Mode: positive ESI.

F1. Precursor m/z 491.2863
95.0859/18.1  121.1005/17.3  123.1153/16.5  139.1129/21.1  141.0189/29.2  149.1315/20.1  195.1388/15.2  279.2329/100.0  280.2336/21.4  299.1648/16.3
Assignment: Ion C24H43O10+, likely [M+H]+ of C24H42O10; structure open. Class: Fatty Acyls. Confidence 0.91. Retention 307 s.
Fragment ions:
  95.0859 C7H11+
  121.1005 C9H13+
  141.0189 C6H5O4+
  149.1315 C11H17+
  195.1388 C12H19O2+
  279.2329 C18H31O2+
Chance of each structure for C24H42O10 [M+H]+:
  12-Hydroxy-13-O-glucuronoside-octadec-9Z-enoate, CCCCCC(O)C(CC=CCCCCCCCC(=O)O)OC1OC(C(=O)O)C(O)C(O)C1O 0.10
  12-O-Glucuronoside-13-hydroxyoctadec-9Z-enoate, CCCCCC(OC1OC(C(=O)O)C(O)C(O)C1O)C(O)CC=CCCCCCCCC(=O)O 0.10
  9-Hydroxy-10-O-glucuronoside-12Z-octadecenoate, CCCCCC=CCC(OC1OC(C(=O)O)C(O)C(O)C1O)C(O)CCCCCCCC(=O)O 0.09
  10-Hydroxy-octadec-12Z-enoate-9-glucuronide, CCCCCC=CCC(O)C(CCCCCCCC(=O)O)OC1OC(C(=O)O)C(O)C(O)C1O 0.04
  something else 0.67

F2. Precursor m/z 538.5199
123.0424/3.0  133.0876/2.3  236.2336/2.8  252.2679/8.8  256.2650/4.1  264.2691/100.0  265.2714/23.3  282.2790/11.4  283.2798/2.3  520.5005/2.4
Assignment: Lipid: Cer 18:1;O2/16:0 (C34H67NO3, [M+H]+). Retention 640 s.
Fragment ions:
  252.2679 C17H34N+
  264.2691 C18H34N+
  282.2790 C18H36NO+

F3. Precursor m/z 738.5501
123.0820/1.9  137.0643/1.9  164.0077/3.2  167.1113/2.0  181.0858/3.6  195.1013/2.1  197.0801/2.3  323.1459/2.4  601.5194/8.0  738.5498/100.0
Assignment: [M+Na]+ of HexCer 34:1;O3, C40H77NO9. Another ion of the same compound would help confirm this. Confidence 0.92. Retention 572 s.
Fragment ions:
  181.0858 C10H13O3+
  195.1013 C11H15O3+
  197.0801 C10H13O4+
  323.1459 C15H24NaO6+
  738.5498 C40H77NNaO9+ precursor

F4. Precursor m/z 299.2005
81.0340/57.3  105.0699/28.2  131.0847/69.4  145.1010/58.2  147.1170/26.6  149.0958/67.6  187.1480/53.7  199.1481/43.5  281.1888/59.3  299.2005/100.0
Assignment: The ion is C20H27O2+. Confidence 1.00. Retention 294 s.
Fragment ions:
  81.0340 C5H5O+
  105.0699 C8H9+
  131.0847 C10H11+
  145.1010 C11H13+
  147.1170 C11H15+
  149.0958 C10H13O+
  187.1480 C14H19+
  199.1481 C15H19+
  281.1888 C20H25O+
  299.2005 C20H27O2+ precursor

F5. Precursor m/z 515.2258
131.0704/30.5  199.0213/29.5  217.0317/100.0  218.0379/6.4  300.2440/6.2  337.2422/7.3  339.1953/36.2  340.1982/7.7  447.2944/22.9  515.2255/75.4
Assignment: Ion C26H36NaO9+, likely [M+Na]+ of C26H36O9; structure open. Confidence 0.91. Retention 294 s.
Fragment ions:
  131.0704 C6H11O3+
  199.0213 C6H8NaO6+
  217.0317 C6H10NaO7+
  339.1953 C22H27O3+
  515.2255 C26H36NaO9+ precursor

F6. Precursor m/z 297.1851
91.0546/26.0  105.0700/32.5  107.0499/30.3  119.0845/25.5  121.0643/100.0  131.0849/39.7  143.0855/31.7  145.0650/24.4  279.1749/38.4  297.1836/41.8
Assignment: The ion is C20H25O2+. Confidence 1.00. Retention 292 s.
Fragment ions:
  91.0546 C7H7+
  105.0700 C8H9+
  107.0499 C7H7O+
  119.0845 C9H11+
  121.0643 C8H9O+
  131.0849 C10H11+
  143.0855 C11H11+
  145.0650 C10H9O+
  279.1749 C20H23O+
  297.1836 C20H25O2+ precursor

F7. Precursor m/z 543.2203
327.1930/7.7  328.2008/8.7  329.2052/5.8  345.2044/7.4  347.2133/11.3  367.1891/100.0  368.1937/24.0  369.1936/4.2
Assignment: Ion C27H36NaO10+, likely [M+Na]+ of C27H36O10; structure open. Confidence 0.92. Retention 344 s.
Fragment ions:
  327.1930 C19H28NaO3+

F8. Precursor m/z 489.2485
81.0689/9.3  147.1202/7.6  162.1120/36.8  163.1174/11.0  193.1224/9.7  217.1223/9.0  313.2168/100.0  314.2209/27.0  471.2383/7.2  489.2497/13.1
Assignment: No annotation. Retention 324 s.

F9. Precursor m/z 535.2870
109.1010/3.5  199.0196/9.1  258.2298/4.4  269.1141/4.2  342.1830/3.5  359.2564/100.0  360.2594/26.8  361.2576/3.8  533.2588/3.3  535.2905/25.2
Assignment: Ion C27H44NaO9+, likely [M+Na]+ of C27H44O9; structure open. Class: Steroids and steroid derivatives. Confidence 0.95. Retention 283 s.
Fragment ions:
  269.1141 C15H18NaO3+
  359.2564 C21H36NaO3+
  535.2905 C27H44NaO9+ precursor
Chance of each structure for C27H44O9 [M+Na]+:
  Pregnanetriol 3a-O-b-glucuronide, CC(O)C1(O)CCC2C3CCC4CC(OC5OC(C(=O)O)C(O)C(O)C5O)CCC4(C)C3CCC21C 0.09
  CC(O)C1CCC2C3CC(O)C4CC(OC5OC(C(=O)O)C(O)C(O)C5O)CCC4(C)C3CCC12C 0.04
  something else 0.87

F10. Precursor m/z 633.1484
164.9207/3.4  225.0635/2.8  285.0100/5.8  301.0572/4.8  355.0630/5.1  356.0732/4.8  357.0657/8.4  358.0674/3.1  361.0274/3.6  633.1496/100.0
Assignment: No annotation. Retention 530 s.

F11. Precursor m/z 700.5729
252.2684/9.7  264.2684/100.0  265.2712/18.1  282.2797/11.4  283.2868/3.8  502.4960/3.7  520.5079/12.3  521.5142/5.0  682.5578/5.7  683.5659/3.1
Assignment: Level 3: HexCer 18:1;O2/16:0 | C40H77NO8 | [M+H]+. Retention 583 s.
Fragment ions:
  252.2684 C17H34N+
  264.2684 C18H34N+
  282.2797 C18H36NO+
  520.5079 C34H66NO2+
  682.5578 C40H76NO7+

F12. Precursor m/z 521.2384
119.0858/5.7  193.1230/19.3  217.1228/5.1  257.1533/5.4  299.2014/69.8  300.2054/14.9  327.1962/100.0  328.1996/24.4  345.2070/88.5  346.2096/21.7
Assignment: Ion C27H37O10+, likely [M+H]+ of C27H36O10; structure open. Confidence 0.94. Retention 343 s.
Fragment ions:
  119.0858 C9H11+
  193.1230 C12H17O2+
  217.1228 C14H17O2+
  257.1533 C17H21O2+
  299.2014 C20H27O2+
  327.1962 C21H27O3+
  345.2070 C21H29O4+
Chance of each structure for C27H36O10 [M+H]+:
  CCCCCc1cc(O)c2c(c1)OC(C)(C)C1CCC(C(=O)OC3OC(C(=O)O)C(O)C(O)C3O)=CC21 0.42
  CCCCCc1cc(OC2OC(C(=O)O)C(O)C(O)C2O)c2c(c1)OC(C)(C)C1CCC(C(=O)O)=CC21 0.05
  something else 0.53

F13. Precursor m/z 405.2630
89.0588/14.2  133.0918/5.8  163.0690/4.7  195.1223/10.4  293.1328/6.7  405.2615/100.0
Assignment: No annotation. Retention 474 s.

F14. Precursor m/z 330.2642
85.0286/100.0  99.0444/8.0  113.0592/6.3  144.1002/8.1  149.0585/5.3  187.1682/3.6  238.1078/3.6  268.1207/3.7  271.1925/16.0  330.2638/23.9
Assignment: The ion is C18H36NO4+. Class: Fatty Acyls. Confidence 1.00. Retention 304 s.
Fragment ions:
  85.0286 C4H5O2+
  99.0444 C5H7O2+
  113.0592 C6H9O2+
  330.2638 C18H36NO4+ precursor

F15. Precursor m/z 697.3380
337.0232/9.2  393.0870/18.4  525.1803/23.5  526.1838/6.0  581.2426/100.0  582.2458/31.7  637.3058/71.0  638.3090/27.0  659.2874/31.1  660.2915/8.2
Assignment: Not annotated. Retention 488 s.

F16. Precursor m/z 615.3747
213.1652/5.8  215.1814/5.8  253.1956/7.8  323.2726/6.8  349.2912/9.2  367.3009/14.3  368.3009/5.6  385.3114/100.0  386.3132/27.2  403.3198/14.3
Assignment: Ion C32H55O11+, likely [M+H]+ of C32H54O11; structure open. Class: Steroids and steroid derivatives. Confidence 0.92. Retention 281 s.
Fragment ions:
  253.1956 C19H25+
  323.2726 C24H35+
  385.3114 C26H41O2+
  403.3198 C26H43O3+

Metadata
Source: Homo sapiens
Instrument: maXis
Material: urine
Treatment: shipping simulation
Data set: Urine Storage Study 5.16.22
Accession: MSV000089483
